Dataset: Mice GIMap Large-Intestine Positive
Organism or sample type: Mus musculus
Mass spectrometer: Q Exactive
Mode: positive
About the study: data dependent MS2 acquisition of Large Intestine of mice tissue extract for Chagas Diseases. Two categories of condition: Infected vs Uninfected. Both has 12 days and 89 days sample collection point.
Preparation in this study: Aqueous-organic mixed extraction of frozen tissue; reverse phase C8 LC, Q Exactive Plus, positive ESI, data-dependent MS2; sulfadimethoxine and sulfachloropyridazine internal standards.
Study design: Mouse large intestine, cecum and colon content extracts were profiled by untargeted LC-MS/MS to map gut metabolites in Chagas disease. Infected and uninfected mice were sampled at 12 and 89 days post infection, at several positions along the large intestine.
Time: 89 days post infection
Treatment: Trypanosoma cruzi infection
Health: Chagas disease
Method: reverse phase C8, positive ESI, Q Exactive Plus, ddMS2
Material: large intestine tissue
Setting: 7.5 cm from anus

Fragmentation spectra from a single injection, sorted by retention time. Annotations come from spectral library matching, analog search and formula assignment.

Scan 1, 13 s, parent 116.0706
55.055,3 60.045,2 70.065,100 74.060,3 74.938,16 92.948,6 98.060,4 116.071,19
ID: Composition C5H10NO2+; not identified further. May be an in-source fragment. Estimated probability 1.00.
Peak formulas, by exact mass: 70.065 = C4H8N+ (CH2O2 lost); 116.071 = C5H10NO2+ precursor

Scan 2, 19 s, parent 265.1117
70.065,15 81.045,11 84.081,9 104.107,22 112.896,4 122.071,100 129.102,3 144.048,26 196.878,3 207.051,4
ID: Composition C12H17N4OS+; not identified further. Estimated probability 1.00.
Peak formulas, by exact mass: 70.065 = C4H8N+; 81.045 = C4H5N2+; 84.081 = C5H10N+; 122.071 = C6H8N3+; 144.048 = C6H10NOS+

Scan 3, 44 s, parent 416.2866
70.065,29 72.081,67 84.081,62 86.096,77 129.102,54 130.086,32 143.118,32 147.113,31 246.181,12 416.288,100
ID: C19H38N5O5+; most likely C19H37N5O5 as [M+H]+. No structure assigned. Estimated probability 0.99.
Peak formulas, by exact mass: 70.065 = C4H8N+; 72.081 = C4H10N+; 84.081 = C5H10N+; 86.096 = C5H12N+; 129.102 = C6H13N2O+; 130.086 = C6H12NO2+; 143.118 = C7H15N2O+; 147.113 = C6H15N2O2+; 246.181 = C11H24N3O3+; 416.288 = C19H38N5O5+ precursor

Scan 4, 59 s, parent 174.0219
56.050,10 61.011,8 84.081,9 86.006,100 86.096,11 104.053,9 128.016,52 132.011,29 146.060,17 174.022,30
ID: Best ion formula, uncertain: C6H8NO3S+. Estimated probability 0.59.
Possible structures for C6H7NO3S [M+H]+ (probability): CC(=O)C1=NC(C(=O)O)CS1 (in silico) 14%; none of these 86%
Peak formulas, by exact mass: 56.050 = C3H6N+; 61.011 = C2H5S+; 86.006 = C3H4NS+ (C3H4O3 lost); 128.016 = C5H6NOS+ (CH2O2 lost); 132.011 = C4H6NO2S+ (C2H2O lost); 174.022 = C6H8NO3S+ precursor

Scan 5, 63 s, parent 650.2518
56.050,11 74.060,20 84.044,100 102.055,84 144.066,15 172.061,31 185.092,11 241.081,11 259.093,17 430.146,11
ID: C25H40N5O15+; most likely C25H39N5O15 as [M+H]+. No structure assigned. Estimated probability 0.99.
Possible structures for C25H39N5O15 [M+H]+ (probability): CC(=O)NC(CCC(=O)O)C(=O)NC(CCC(=O)O)C(=O)NC(CCC(=O)O)C(=O)NC(C(=O)NC(C(=O)O)C(C)O)C(C)O (in silico) 19%; none of these 81%
Peak formulas, by exact mass: 56.050 = C3H6N+; 74.060 = C3H8NO+; 84.044 = C4H6NO+; 102.055 = C4H8NO2+; 144.066 = C6H10NO3+; 185.092 = C8H13N2O3+; 241.081 = C10H13N2O5+; 259.093 = C10H15N2O6+; 430.146 = C17H24N3O10+

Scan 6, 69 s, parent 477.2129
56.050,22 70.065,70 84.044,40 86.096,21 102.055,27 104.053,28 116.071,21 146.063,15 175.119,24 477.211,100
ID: C18H33N6O7S+; most likely C18H32N6O7S as [M+H]+. No structure assigned. Class: Polypeptides. Estimated probability 0.98.
Possible structures for C18H32N6O7S [M+H]+ (probability): CSCCC(NC(C)=O)C(=O)NC(CCC(=O)O)C(=O)NC(CCCNC(=N)N)C(=O)O (in silico) 11%; none of these 89%
Peak formulas, by exact mass: 56.050 = C3H6N+; 70.065 = C4H8N+; 84.044 = C4H6NO+; 86.096 = C5H12N+; 102.055 = C4H8NO2+; 104.053 = C4H10NS+; 116.071 = C5H10NO2+; 146.063 = C6H12NOS+; 175.119 = C6H15N4O2+; 477.211 = C18H33N6O7S+ precursor

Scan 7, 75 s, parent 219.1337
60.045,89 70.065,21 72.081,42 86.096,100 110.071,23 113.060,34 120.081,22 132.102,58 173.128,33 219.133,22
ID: Composition C9H19N2O4+; not identified further. Class: Carboxylic acids and derivatives. Estimated probability 1.00.
Peak formulas, by exact mass: 60.045 = C2H6NO+; 70.065 = C4H8N+; 72.081 = C4H10N+; 86.096 = C5H12N+; 113.060 = C6H9O2+; 120.081 = C8H10N+ (CH9NO4 lost); 132.102 = C6H14NO2+ (C3H5NO2 lost); 173.128 = C8H17N2O2+ (CH2O2 lost); 219.133 = C9H19N2O4+ precursor

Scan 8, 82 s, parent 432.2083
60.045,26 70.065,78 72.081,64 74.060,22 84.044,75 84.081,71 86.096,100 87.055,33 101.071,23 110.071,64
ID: C17H30N5O8+; most likely C17H29N5O8 as [M+H]+. No structure assigned. Estimated probability 0.94.
Possible structures for C17H29N5O8 [M+H]+ (probability): CCC(C)C(NC(=O)C(CCC(=O)O)NC(=O)C(CC(N)=O)NC(=O)CN)C(=O)O (in silico) 6%; CC(C)CC(NC(=O)C(CCC(=O)O)NC(=O)C(CC(N)=O)NC(=O)CN)C(=O)O (in silico) 5%; none of these 89%
Peak formulas, by exact mass: 60.045 = C2H6NO+; 70.065 = C4H8N+; 72.081 = C4H10N+; 74.060 = C3H8NO+; 84.044 = C4H6NO+; 84.081 = C5H10N+; 86.096 = C5H12N+; 87.055 = C3H7N2O+; 101.071 = C4H9N2O+; 110.071 = C5H8N3+

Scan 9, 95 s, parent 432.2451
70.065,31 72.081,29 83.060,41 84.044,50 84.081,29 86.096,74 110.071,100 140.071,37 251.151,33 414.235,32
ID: C18H34N5O7+; most likely C18H33N5O7 as [M+H]+. No structure assigned. Estimated probability 0.97.
Possible structures for C18H33N5O7 [M+H]+ (probability): CC(C)CC(NC(=O)C(C)NC(=O)C(NC(=O)C(N)CCC(N)=O)C(C)O)C(=O)O (in silico) 9%; CCC(C)C(NC(=O)C(C)NC(=O)C(NC(=O)C(N)CCC(N)=O)C(C)O)C(=O)O (in silico) 3%; none of these 88%
Peak formulas, by exact mass: 70.065 = C4H8N+; 72.081 = C4H10N+; 83.060 = C4H7N2+; 84.044 = C4H6NO+; 84.081 = C5H10N+; 86.096 = C5H12N+; 110.071 = C5H8N3+; 140.071 = C7H10NO2+; 251.151 = C12H19N4O2+; 414.235 = C18H32N5O6+ (H2O lost)

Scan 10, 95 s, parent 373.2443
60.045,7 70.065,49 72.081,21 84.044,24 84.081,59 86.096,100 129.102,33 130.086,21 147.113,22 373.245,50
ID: C17H33N4O5+; most likely C17H32N4O5 as [M+H]+. No structure assigned. Estimated probability 0.93.
Peak formulas, by exact mass: 60.045 = C2H6NO+; 70.065 = C4H8N+; 72.081 = C4H10N+; 84.044 = C4H6NO+; 84.081 = C5H10N+; 86.096 = C5H12N+; 129.102 = C6H13N2O+; 130.086 = C6H12NO2+; 147.113 = C6H15N2O2+; 373.245 = C17H33N4O5+ precursor

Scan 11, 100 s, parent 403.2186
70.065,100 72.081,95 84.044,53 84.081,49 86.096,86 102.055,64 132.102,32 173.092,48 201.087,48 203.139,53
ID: C17H31N4O7+; most likely C17H30N4O7 as [M+H]+. No structure assigned. Estimated probability 0.96.
Peak formulas, by exact mass: 70.065 = C4H8N+; 72.081 = C4H10N+; 84.044 = C4H6NO+; 84.081 = C5H10N+; 86.096 = C5H12N+; 102.055 = C4H8NO2+; 132.102 = C6H14NO2+; 173.092 = C7H13N2O3+; 201.087 = C8H13N2O4+; 203.139 = C9H19N2O3+

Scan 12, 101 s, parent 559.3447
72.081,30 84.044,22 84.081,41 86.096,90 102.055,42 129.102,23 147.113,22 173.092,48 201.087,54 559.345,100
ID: C25H47N6O8+; most likely C25H46N6O8 as [M+H]+. No structure assigned. Estimated probability 1.00.
Possible structures for C25H46N6O8 [M+H]+ (probability): CC(C)CC(NC(=O)C(CCC(=O)O)NC(=O)C(C)N)C(=O)NC(C(=O)NC(CCCCN)C(=O)O)C(C)C (in silico) 14%; none of these 86%
Peak formulas, by exact mass: 72.081 = C4H10N+; 84.044 = C4H6NO+; 84.081 = C5H10N+; 86.096 = C5H12N+; 102.055 = C4H8NO2+; 129.102 = C6H13N2O+; 147.113 = C6H15N2O2+; 173.092 = C7H13N2O3+; 201.087 = C8H13N2O4+; 559.345 = C25H47N6O8+ precursor

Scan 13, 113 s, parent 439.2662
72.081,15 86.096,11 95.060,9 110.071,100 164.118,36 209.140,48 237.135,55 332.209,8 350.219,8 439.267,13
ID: C20H35N6O5+; most likely C20H34N6O5 as [M+H]+. No structure assigned. Estimated probability 0.99.
Peak formulas, by exact mass: 72.081 = C4H10N+; 86.096 = C5H12N+; 95.060 = C5H7N2+; 110.071 = C5H8N3+; 164.118 = C9H14N3+; 209.140 = C10H17N4O+; 237.135 = C11H17N4O2+; 332.209 = C17H26N5O2+; 350.219 = C17H28N5O3+ (C3H7NO2 lost); 439.267 = C20H35N6O5+ precursor

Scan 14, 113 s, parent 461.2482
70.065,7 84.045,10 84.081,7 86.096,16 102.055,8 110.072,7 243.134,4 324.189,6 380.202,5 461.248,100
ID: C20H34N6NaO5+; most likely C20H34N6O5 as [M+Na]+. No structure assigned. Another ion of the same compound would help confirm this. Estimated probability 0.92.
Peak formulas, by exact mass: 70.065 = C4H8N+; 84.045 = C4H6NO+; 84.081 = C5H10N+; 86.096 = C5H12N+; 102.055 = C4H8NO2+; 110.072 = C5H8N3+; 324.189 = C14H27N3NaO4+; 380.202 = C16H29N4NaO5+•; 461.248 = C20H34N6NaO5+ precursor

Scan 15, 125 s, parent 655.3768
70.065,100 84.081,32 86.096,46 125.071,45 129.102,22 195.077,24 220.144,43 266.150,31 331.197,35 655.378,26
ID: C29H51N8O9+; most likely C29H50N8O9 as [M+H]+. No structure assigned. Estimated probability 0.96.
Peak formulas, by exact mass: 70.065 = C4H8N+; 84.081 = C5H10N+; 86.096 = C5H12N+; 125.071 = C6H9N2O+; 129.102 = C6H13N2O+; 195.077 = C9H11N2O3+; 220.144 = C12H18N3O+; 266.150 = C13H20N3O3+; 331.197 = C14H27N4O5+; 655.378 = C29H51N8O9+ precursor

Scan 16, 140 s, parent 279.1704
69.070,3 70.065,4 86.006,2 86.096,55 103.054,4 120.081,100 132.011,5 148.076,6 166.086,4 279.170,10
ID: C15H22N2O3, seen as [M+H]+. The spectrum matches H-Leu-Phe-OH, C(=O)(O)C(Cc1ccccc1)NC(=O)C(N)CC(C)C (MSI level 2). The isomer H-Phe-Leu-OH (CC(C)CC(NC(=O)C(N)Cc1ccccc1)C(=O)O) fits about as well.
Peak formulas, by exact mass: 69.070 = C5H9+; 86.096 = C5H12N+; 103.054 = C8H7+; 120.081 = C8H10N+; 166.086 = C9H12NO2+; 279.170 = C15H23N2O3+ precursor

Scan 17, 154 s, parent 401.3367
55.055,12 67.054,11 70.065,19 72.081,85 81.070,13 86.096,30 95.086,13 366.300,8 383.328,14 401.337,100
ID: C22H45N2O4+; most likely C22H44N2O4 as [M+H]+. No structure assigned. Estimated probability 0.92.
Peak formulas, by exact mass: 55.055 = C4H7+; 67.054 = C5H7+; 70.065 = C4H8N+; 72.081 = C4H10N+; 81.070 = C6H9+; 86.096 = C5H12N+; 95.086 = C7H11+; 366.300 = C22H40NO3+ (H2O + NH3 lost); 383.328 = C22H43N2O3+ (H2O lost); 401.337 = C22H45N2O4+ precursor

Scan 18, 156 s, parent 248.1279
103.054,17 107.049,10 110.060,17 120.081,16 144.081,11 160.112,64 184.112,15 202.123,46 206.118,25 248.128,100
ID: C14H18NO3+; most likely C14H17NO3 as [M+H]+. No structure assigned. Estimated probability 0.98.
Possible structures for C14H17NO3 [M+H]+ (probability): 2-(4-oxopent-2-en-2-ylamino)-3-phenylpropanoic acid, CC(=O)C=C(C)NC(Cc1ccccc1)C(=O)O 44%; none of these 56%
Peak formulas, by exact mass: 103.054 = C8H7+; 107.049 = C7H7O+; 110.060 = C6H8NO+; 120.081 = C8H10N+; 144.081 = C10H10N+; 160.112 = C11H14N+ (C3H4O3 lost); 184.112 = C13H14N+ (CH2O2 + H2O lost); 202.123 = C13H16NO+ (CH2O2 lost); 206.118 = C12H16NO2+ (C2H2O lost); 248.128 = C14H18NO3+ precursor

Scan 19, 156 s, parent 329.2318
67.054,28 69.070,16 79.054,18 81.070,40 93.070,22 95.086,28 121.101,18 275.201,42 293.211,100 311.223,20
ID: Composition C18H33O5+; not identified further. Estimated probability 1.00.
Peak formulas, by exact mass: 67.054 = C5H7+; 69.070 = C5H9+; 79.054 = C6H7+; 81.070 = C6H9+; 93.070 = C7H9+; 95.086 = C7H11+; 121.101 = C9H13+; 275.201 = C18H27O2+ (3 H2O lost); 293.211 = C18H29O3+ (2 H2O lost)

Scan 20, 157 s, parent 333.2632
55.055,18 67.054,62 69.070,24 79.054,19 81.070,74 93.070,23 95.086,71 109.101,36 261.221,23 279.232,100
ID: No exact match. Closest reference: 13,14-dihydro Prostaglandin F1-alpha, CCCCCC(O)CCC1C(O)CC(O)C1CCCCCCC(=O)O ([M+H]+ 359.2792), shifted by -26.0157 (-C2H2). (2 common, 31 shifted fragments) So [M+H]+ of C18H36O5. Suggests C2H2 fewer. The formula is firmer than the structure.
Peak formulas, by exact mass: 55.055 = C4H7+; 67.054 = C5H7+; 69.070 = C5H9+; 79.054 = C6H7+; 81.070 = C6H9+; 93.070 = C7H9+; 95.086 = C7H11+; 109.101 = C8H13+; 261.221 = C18H29O+ (H8O4 lost); 279.232 = C18H31O2+ (3 H2O lost)

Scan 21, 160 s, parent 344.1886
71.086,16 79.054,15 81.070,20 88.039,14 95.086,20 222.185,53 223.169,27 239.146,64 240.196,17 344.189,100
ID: C17H30NO4S+; most likely C17H29NO4S as [M+H]+. No structure assigned. Estimated probability 0.77.
Peak formulas, by exact mass: 71.086 = C5H11+; 79.054 = C6H7+; 81.070 = C6H9+; 88.039 = C3H6NO2+; 95.086 = C7H11+; 222.185 = C14H24NO+; 223.169 = C14H23O2+; 239.146 = C14H23OS+; 240.196 = C14H26NO2+; 344.189 = C17H30NO4S+ precursor

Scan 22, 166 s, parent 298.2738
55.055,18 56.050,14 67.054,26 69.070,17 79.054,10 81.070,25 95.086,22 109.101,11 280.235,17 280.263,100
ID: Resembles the [M+H]+ spectrum of SPB 17:1;O2 (m/z 286.2741); the precursor differs by +C. (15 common, 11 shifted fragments) Likely C18H35NO2, observed as [M+H]+. Treat the relationship as a lead only.
Peak formulas, by exact mass: 55.055 = C4H7+; 56.050 = C3H6N+; 67.054 = C5H7+; 69.070 = C5H9+; 79.054 = C6H7+; 81.070 = C6H9+; 95.086 = C7H11+; 109.101 = C8H13+; 280.263 = C18H34NO+ (H2O lost)

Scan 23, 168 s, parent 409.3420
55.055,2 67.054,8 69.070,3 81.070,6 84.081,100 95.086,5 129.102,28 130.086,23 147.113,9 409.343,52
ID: C24H45N2O3+; most likely C24H44N2O3 as [M+H]+. No structure assigned. Estimated probability 0.97.
Peak formulas, by exact mass: 67.054 = C5H7+; 81.070 = C6H9+; 84.081 = C5H10N+; 95.086 = C7H11+; 129.102 = C6H13N2O+; 130.086 = C6H12NO2+; 147.113 = C6H15N2O2+; 409.343 = C24H45N2O3+ precursor

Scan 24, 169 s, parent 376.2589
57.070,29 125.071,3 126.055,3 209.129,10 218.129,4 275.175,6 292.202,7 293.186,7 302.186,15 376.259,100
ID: Composition C21H34N3O3+; not identified further. Class: Benzene and substituted derivatives. Estimated probability 0.97.
Peak formulas, by exact mass: 57.070 = C4H9+; 125.071 = C6H9N2O+; 126.055 = C6H8NO2+; 209.129 = C11H17N2O2+; 218.129 = C12H16N3O+; 275.175 = C16H23N2O2+; 292.202 = C16H26N3O2+ (C5H8O lost); 293.186 = C16H25N2O3+ (C5H9N lost); 302.186 = C17H24N3O2+ (C4H10O lost); 376.259 = C21H34N3O3+ precursor

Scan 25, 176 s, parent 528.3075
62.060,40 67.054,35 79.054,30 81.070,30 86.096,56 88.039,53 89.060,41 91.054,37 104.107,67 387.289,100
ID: Composition C25H48NNaO7P+; not identified further. Another ion of the same compound would help confirm this. Estimated probability 0.91.
Peak formulas, by exact mass: 62.060 = C2H8NO+; 67.054 = C5H7+; 79.054 = C6H7+; 81.070 = C6H9+; 86.096 = C5H12N+; 88.039 = C3H6NO2+; 91.054 = C7H7+; 104.107 = C5H14NO+

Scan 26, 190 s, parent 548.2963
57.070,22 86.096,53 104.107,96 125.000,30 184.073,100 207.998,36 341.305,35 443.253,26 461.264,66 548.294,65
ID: Composition C24H48NNaO9P+; not identified further. Estimated probability 0.93.
Peak formulas, by exact mass: 57.070 = C4H9+; 86.096 = C5H12N+; 104.107 = C5H14NO+; 207.998 = C3H8NNaO6P+; 341.305 = C21H41O3+; 443.253 = C21H41NaO6P+; 461.264 = C21H43NaO7P+ (C3H5NO2 lost); 548.294 = C24H48NNaO9P+ precursor

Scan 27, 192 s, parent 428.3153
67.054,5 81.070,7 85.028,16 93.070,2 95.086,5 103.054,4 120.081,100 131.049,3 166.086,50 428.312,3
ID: FA 18:2 amide of phenylalanine, C27H41NO3, [M+H]+ (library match).
Peak formulas, by exact mass: 67.054 = C5H7+; 81.070 = C6H9+; 93.070 = C7H9+; 95.086 = C7H11+; 103.054 = C8H7+; 120.081 = C8H10N+; 131.049 = C9H7O+; 166.086 = C9H12NO2+; 428.312 = C27H42NO3+ precursor

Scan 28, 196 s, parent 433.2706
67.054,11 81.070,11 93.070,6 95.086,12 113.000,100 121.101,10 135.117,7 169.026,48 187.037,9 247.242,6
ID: Composition C27H38NaO3+; not identified further. Another ion of the same compound would help confirm this. Estimated probability 0.96.
Peak formulas, by exact mass: 67.054 = C5H7+; 81.070 = C6H9+; 93.070 = C7H9+; 95.086 = C7H11+; 121.101 = C9H13+; 135.117 = C10H15+; 169.026 = C9H6NaO2+; 187.037 = C9H8NaO3+; 247.242 = C18H31+

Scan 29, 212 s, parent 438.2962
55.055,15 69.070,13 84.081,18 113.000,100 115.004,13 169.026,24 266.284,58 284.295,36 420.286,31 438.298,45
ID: Composition C21H45NO6P+; not identified further. Estimated probability 1.00.
Peak formulas, by exact mass: 55.055 = C4H7+; 69.070 = C5H9+; 84.081 = C5H10N+; 113.000 = CH6O4P+; 169.026 = C4H10O5P+; 266.284 = C18H36N+; 284.295 = C18H38NO+; 420.286 = C21H43NO5P+ (H2O lost); 438.298 = C21H45NO6P+ precursor

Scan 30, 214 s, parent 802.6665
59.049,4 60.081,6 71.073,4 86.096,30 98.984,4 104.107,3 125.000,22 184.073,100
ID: Lipid: PC O-38:1 (C46H92NO7P, [M+H]+).
Peak formulas, by exact mass: 60.081 = C3H10N+; 86.096 = C5H12N+; 125.000 = C2H6O4P+; 184.073 = C5H15NO4P+
